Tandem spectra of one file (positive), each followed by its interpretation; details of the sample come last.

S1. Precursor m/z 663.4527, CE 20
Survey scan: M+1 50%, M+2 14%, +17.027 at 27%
327.0833 8%, 383.1394 29% "C22H24O4P+", 384.1303 3%, 439.2014 42% "C26H32O4P+", 440.1984 10%, 440.2182 5%, 495.2643 100% "C30H40O4P+", 496.2676 37%, 551.3278 51% "C34H48O4P+", 552.3200 12%, 552.3433 12%, 607.3950 33% "C38H56O4P+", 608.3978 8%, 663.4523 13% "C42H64O4P+ (precursor)".
ID: Level 3: C42H63O4P | [M+H]+ | Tris(2,4-di-tert-butylphenyl)phosphate or isomer | CC(C)(C)c1ccc(OP(=O)(Oc2ccc(C(C)(C)C)cc2C(C)(C)C)Oc2ccc(C(C)(C)C)cc2C(C)(C)C)c(C(C)(C)C)c1. Class: Organic phosphoric acids and derivatives. Elutes at 304 s.

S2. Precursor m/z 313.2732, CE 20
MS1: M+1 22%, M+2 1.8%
100.0843 53%, 110.1091 94%, 117.0870 67%, 123.1176 100% "C9H15+", 257.2479 53% "C16H33O2+".
ID: Composition C19H37O3+; not identified further. May be an in-source fragment. Elutes at 304 s.

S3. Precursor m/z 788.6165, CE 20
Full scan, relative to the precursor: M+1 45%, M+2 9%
184.0728 100% "C5H15NO4P+", 185.0755 6%, 186.0758 4%.
ID: Lipid: PC 36:1 (C44H86NO8P, [M+H]+). Elutes at 304 s.

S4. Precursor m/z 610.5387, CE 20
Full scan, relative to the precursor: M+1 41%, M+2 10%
109.1007 11% "C8H13+", 119.0859 4%, 123.1152 7%, 137.1322 4%, 161.1317 4%, 245.2282 4%, 263.2329 5%, 313.2728 100% "C19H37O3+", 314.2769 24%, 337.2715 89% "C21H37O3+", 338.2739 22%, 575.5027 52% "C37H67O4+", 576.5070 24%, 577.5165 5%.
ID: Head-group and chain ions give diacylglycerol: DG 16:0_18:2, C37H68O5, [M+NH4]+. Elutes at 305 s.

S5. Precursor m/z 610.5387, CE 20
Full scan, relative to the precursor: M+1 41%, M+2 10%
109.1004 10% "C8H13+", 121.1005 4% "C9H13+", 123.1157 8% "C9H15+", 147.1173 4%, 149.1301 4%, 239.2404 5%, 245.2282 5% "C18H29+", 263.2315 8%, 313.2714 100% "C19H37O3+", 314.2760 26%, 337.2715 80% "C21H37O3+", 338.2768 27%, 575.5010 67% "C37H67O4+", 576.5055 25%.
ID: Lipid: DG 16:0_18:2 (C37H68O5, [M+NH4]+). Chain lengths come from the fragments; sn-positions and double-bond positions are open. Elutes at 305 s.

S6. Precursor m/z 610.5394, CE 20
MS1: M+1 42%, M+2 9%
109.1010 7% "C8H13+", 123.1220 9%, 137.1317 6% "C10H17+", 239.2481 8%, 263.2447 4%, 313.2740 79% "C19H37O3+", 314.2672 8% "C18H36NO3+", 314.2841 8% "C22H36N+", 337.2762 57% "C21H37O3+", 338.2706 5% "C20H36NO3+", 338.2850 10%, 575.5015 100% "C37H67O4+", 576.5029 28%, 577.5051 4%.
ID: Composition C37H72NO5+; not identified further. Class: Glycerolipids. Elutes at 307 s.

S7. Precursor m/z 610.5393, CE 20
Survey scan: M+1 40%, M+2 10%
109.1003 6% "C8H13+", 109.1053 5%, 123.1106 8%, 137.1329 3%, 239.2371 3%, 263.2259 4%, 263.2411 6%, 313.2734 61% "C19H37O3+", 314.2711 8% "C18H36NO3+", 337.2737 34% "C21H37O3+", 338.2787 10%, 575.5041 100% "C37H67O4+", 576.5082 31%, 577.5085 5%.
ID: Lipid: DG 16:0_18:2 (C37H68O5, [M+NH4]+). Elutes at 308 s.

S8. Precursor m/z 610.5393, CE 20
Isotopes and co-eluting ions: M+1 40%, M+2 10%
107.0921 6%, 109.1018 5% "C8H13+", 123.1160 4% "C9H15+", 239.2462 4%, 263.2419 6%, 313.2506 8% "C22H33O+", 313.2764 72%, 314.2723 7%, 314.2936 6%, 337.2552 6%, 337.2798 31%, 338.2862 5%, 575.5042 100% "C37H67O4+", 576.5131 39%.
ID: Composition C37H72NO5+; not identified further. Class: Glycerolipids. Elutes at 309 s.

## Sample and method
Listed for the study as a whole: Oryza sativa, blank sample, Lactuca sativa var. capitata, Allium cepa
Instrument: Waters Xevo G2 Q-Tof
Sample metadata: organism: Lactuca sativa var. crispa; tissue: leaf, stem; growth med: soil (promix and vermiculite)
Title: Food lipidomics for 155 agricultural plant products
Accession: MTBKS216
